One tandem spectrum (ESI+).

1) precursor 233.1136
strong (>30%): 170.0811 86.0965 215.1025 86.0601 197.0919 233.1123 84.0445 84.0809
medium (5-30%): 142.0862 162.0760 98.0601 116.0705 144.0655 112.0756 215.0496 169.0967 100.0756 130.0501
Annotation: Likely formula C9H16N2O5 ([M+H]+, ion C9H17N2O5+). Likely class: Carboxylic acids and derivatives. Estimated probability 0.94. RT = 0.9 min.
Peak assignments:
  233.1123 = C9H17N2O5+ (precursor)
  215.1025 = C9H15N2O4+ (H2O lost)
  197.0919 = C9H13N2O3+ (2 H2O lost)
  170.0811 = C8H12NO3+ (CH5NO2 lost)
  169.0967 = C8H13N2O2+ (CH2O2 + H2O lost)
  162.0760 = C6H12NO4+ (C3H5NO lost)
  144.0655 = C6H10NO3+ (C3H7NO2 lost)
  142.0862 = C7H12NO2+ (C2H5NO3 lost)
  130.0501 = C5H8NO3+
  116.0705 = C5H10NO2+
  112.0756 = C6H10NO+
  100.0756 = C5H10NO+
  98.0601 = C5H8NO+
  86.0965 = C5H12N+
  86.0601 = C4H8NO+
  84.0809 = C5H10N+
  84.0445 = C4H6NO+

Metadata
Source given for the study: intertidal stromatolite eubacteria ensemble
MS platform: Q Exactive
Sample: material: pool water (dissolved organic matter); site: S7; extract: methanol (100%); setting: stromatolite barrage pool; method: C18 reverse phase, positive ESI, Q Exactive
Title: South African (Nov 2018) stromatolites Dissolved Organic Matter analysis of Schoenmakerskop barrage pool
